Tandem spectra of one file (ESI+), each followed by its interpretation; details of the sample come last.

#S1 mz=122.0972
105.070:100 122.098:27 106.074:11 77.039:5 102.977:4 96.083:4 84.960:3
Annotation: Ion formula C8H12N+; adduct and structure open. Likely class: Benzene and substituted derivatives. Estimated probability 1.00. RT 1.3 min.
Peak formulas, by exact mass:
- 105.070 C8H9+
- 77.039 C6H5+

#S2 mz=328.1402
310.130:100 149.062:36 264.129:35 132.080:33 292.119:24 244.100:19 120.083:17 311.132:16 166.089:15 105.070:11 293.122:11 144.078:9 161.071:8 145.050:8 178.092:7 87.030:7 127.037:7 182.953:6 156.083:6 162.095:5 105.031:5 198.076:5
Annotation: Likely formula C15H21NO7 ([M+H]+, ion C15H22NO7+). Estimated probability 0.98. RT 1.4 min.
Possible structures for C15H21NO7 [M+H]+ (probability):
- O=CC(NC(Cc1ccccc1)C(=O)O)C(O)C(O)C(O)CO: 0.23
- other: 0.77
Peak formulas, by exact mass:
- 310.130 C15H20NO6+
- 292.119 C15H18NO5+
- 145.050 C6H9O4+
- 132.080 C9H10N+
- 105.070 C8H9+

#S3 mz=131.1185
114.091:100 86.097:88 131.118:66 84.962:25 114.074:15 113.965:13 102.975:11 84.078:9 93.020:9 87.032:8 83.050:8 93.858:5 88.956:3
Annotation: Ion formula C6H15N2O+; adduct and structure open. May be an in-source fragment. Estimated probability 0.96. RT 1.7 min.
Peak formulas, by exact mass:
- 131.118 C6H15N2O+ (precursor)
- 114.091 C6H12NO+
- 86.097 C5H12N+

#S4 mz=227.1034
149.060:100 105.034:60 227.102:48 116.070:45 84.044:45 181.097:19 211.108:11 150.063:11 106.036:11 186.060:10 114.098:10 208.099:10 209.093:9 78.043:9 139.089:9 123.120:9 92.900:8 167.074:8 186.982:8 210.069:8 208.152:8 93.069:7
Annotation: Ion formula C10H15N2O4+; adduct and structure open. Estimated probability 0.97. RT 2.4 min.
Possible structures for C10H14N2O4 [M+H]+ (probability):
- Carbidopa, CC(Cc1ccc(O)c(O)c1)(NN)C(=O)O: 0.11
- other: 0.89
Peak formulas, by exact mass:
- 227.102 C10H15N2O4+ (precursor)
- 209.093 C10H13N2O3+
- 181.097 C9H13N2O2+
- 149.060 C9H9O2+
- 105.034 C7H5O+
- 84.044 C4H6NO+

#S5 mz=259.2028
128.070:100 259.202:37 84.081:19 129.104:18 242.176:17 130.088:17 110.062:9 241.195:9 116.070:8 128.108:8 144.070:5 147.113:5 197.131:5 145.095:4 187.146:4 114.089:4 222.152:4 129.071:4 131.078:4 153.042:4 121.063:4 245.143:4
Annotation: Likely formula C13H26N2O3 ([M+H]+, ion C13H27N2O3+). Estimated probability 0.90. RT 2.5 min.
Peak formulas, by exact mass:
- 259.202 C13H27N2O3+ (precursor)
- 242.176 C13H24NO3+
- 187.146 C9H19N2O2+
- 147.113 C6H15N2O2+
- 128.108 C7H14NO+
- 128.070 C6H10NO2+
- 84.081 C5H10N+

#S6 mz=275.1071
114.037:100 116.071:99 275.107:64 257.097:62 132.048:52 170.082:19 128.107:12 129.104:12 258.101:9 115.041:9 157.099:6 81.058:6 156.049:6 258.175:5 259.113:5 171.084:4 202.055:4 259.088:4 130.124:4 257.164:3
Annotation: Likely formula C11H18N2O4S ([M+H]+, ion C11H19N2O4S+). Likely class: Carboxylic acids and derivatives. Estimated probability 0.94. RT 2.6 min.
Peak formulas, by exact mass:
- 275.107 C11H19N2O4S+ (precursor)
- 257.097 C11H17N2O3S+
- 202.055 C8H12NO3S+
- 170.082 C8H12NO3+
- 156.049 C7H10NOS+
- 132.048 C5H10NOS+
- 128.107 C7H14NO+
- 116.071 C5H10NO2+
- 114.037 C5H8NS+

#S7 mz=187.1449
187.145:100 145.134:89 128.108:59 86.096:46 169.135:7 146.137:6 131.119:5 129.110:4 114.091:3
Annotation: [M+H]+ of N-(5-acetamidopentyl)acetamide (C9H18N2O2); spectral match. CC(=O)NCCCCCNC(C)=O. Class: Organic acids and derivatives / Carboxylic acids and derivatives. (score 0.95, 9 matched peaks). RT 2.6 min.
Peak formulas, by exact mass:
- 187.145 C9H19N2O2+ (precursor)
- 169.135 C9H17N2O+
- 145.134 C7H17N2O+
- 131.119 C6H15N2O+
- 128.108 C7H14NO+ from *CCCCCNC(C)=O
- 114.091 C6H12NO+ from *CCCCNC(C)=O
- 86.096 C5H12N+

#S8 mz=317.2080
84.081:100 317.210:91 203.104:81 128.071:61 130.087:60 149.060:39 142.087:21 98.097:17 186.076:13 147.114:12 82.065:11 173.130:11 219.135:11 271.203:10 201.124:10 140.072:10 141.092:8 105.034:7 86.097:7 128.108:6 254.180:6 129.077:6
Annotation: Likely formula C15H28N2O5 ([M+H]+, ion C15H29N2O5+). Estimated probability 0.84. RT 2.6 min.
Peak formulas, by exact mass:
- 317.210 C15H29N2O5+ (precursor)
- 271.203 C14H27N2O3+
- 219.135 C9H19N2O4+
- 203.104 C8H15N2O4+
- 201.124 C9H17N2O3+
- 186.076 C8H12NO4+
- 173.130 C8H17N2O2+
- 149.060 C9H9O2+
- 147.114 C6H15N2O2+
- 142.087 C7H12NO2+
- 141.092 C8H13O2+
- 130.087 C6H12NO2+
- 128.108 C7H14NO+
- 128.071 C6H10NO2+
- 105.034 C7H5O+
- 98.097 C6H12N+
- 86.097 C5H12N+
- 84.081 C5H10N+
- 82.065 C5H8N+

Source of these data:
Sample origin: Homo sapiens
MS platform: maXis
Study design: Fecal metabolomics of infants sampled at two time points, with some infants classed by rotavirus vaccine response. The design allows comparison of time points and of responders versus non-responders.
Sample metadata: material: stool; extract: ethanol extraction; clinical group: rotavirus vaccine non-responder; recent antibiotic use: <1 week
Project: CMI - UVA Fecal Metabolomics 10.11.2018
